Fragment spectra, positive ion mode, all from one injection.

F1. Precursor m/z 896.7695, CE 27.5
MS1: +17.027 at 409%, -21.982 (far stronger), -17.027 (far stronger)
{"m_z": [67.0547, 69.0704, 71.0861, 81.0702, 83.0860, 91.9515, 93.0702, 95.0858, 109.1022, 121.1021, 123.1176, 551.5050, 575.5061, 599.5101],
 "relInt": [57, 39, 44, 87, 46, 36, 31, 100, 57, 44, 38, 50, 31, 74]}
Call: Likely formula C57H98O6 ([M+NH4]+, ion C57H102NO6+). Class: Glycerolipids. (p = 0.99). Eluted at 1242 s.
Peaks:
  m/z 67.0547 C5H7+
  m/z 69.0704 C5H9+
  m/z 71.0861 C5H11+
  m/z 81.0702 C6H9+
  m/z 83.0860 C6H11+
  m/z 93.0702 C7H9+
  m/z 95.0858 C7H11+
  m/z 109.1022 C8H13+
  m/z 121.1021 C9H13+
  m/z 123.1176 C9H15+
  m/z 551.5050 C35H67O4+
  m/z 575.5061 C37H67O4+
  m/z 599.5101 C39H67O4+

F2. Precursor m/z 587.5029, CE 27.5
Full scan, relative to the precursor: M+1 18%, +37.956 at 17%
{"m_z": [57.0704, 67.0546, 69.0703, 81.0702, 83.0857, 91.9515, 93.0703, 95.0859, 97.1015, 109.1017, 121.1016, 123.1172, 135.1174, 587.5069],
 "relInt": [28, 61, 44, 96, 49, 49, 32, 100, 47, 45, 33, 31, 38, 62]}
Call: Best ion formula, uncertain: C38H67O4+. Eluted at 1240 s.
Peaks:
  m/z 57.0704 C4H9+
  m/z 67.0546 C5H7+
  m/z 69.0703 C5H9+
  m/z 81.0702 C6H9+
  m/z 83.0857 C6H11+
  m/z 93.0703 C7H9+
  m/z 95.0859 C7H11+
  m/z 97.1015 C7H13+
  m/z 109.1017 C8H13+
  m/z 121.1016 C9H13+
  m/z 123.1172 C9H15+
  m/z 135.1174 C10H15+
  m/z 587.5069 C38H67O4+ (precursor)

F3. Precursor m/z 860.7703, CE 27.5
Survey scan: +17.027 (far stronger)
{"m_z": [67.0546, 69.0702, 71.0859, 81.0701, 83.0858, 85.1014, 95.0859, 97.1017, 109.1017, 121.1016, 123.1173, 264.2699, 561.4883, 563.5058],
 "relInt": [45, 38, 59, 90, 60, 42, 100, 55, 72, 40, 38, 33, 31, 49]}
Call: Ion formula C54H102NO6+; adduct and structure open. (p = 1.00). Eluted at 1251 s.
Peaks:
  m/z 67.0546 C5H7+
  m/z 69.0702 C5H9+
  m/z 71.0859 C5H11+
  m/z 81.0701 C6H9+
  m/z 83.0858 C6H11+
  m/z 85.1014 C6H13+
  m/z 95.0859 C7H11+
  m/z 97.1017 C7H13+
  m/z 109.1017 C8H13+
  m/z 121.1016 C9H13+
  m/z 123.1173 C9H15+
  m/z 264.2699 C18H34N+
  m/z 561.4883 C36H65O4+
  m/z 563.5058 C36H67O4+

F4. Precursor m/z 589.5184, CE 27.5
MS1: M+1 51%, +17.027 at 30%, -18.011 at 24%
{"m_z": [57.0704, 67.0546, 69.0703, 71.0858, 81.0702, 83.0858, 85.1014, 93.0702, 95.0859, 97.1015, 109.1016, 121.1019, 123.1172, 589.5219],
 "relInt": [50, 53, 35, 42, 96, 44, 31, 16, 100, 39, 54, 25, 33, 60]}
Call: Ion formula C38H69O4+; adduct and structure open. (p = 0.99). Eluted at 1240 s.
Peaks:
  m/z 57.0704 C4H9+
  m/z 67.0546 C5H7+
  m/z 69.0703 C5H9+
  m/z 71.0858 C5H11+
  m/z 81.0702 C6H9+
  m/z 83.0858 C6H11+
  m/z 85.1014 C6H13+
  m/z 93.0702 C7H9+
  m/z 95.0859 C7H11+
  m/z 97.1015 C7H13+
  m/z 109.1016 C8H13+
  m/z 121.1019 C9H13+
  m/z 123.1172 C9H15+
  m/z 589.5219 C38H69O4+ (precursor)

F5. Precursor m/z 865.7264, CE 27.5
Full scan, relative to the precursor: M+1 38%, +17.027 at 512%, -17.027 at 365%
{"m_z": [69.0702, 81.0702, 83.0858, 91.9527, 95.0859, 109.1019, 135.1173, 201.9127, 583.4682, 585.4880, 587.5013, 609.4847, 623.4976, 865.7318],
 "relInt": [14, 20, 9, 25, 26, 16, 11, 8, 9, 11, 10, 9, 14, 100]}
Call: Likely formula C54H98O6 ([M+Na]+, ion C54H98NaO6+). (p = 0.90). Eluted at 1241 s.
Peaks:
  m/z 69.0702 C5H9+
  m/z 81.0702 C6H9+
  m/z 83.0858 C6H11+
  m/z 95.0859 C7H11+
  m/z 109.1019 C8H13+
  m/z 135.1173 C10H15+
  m/z 583.4682 C36H64NaO4+
  m/z 609.4847 C38H66NaO4+
  m/z 865.7318 C54H98NaO6+ (precursor)

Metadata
Source: Mus musculus
Acquired on: Thermo Q Exactive Orbitrap
Medium: control diet
Treatment: vehicle
Material: blood plasma
This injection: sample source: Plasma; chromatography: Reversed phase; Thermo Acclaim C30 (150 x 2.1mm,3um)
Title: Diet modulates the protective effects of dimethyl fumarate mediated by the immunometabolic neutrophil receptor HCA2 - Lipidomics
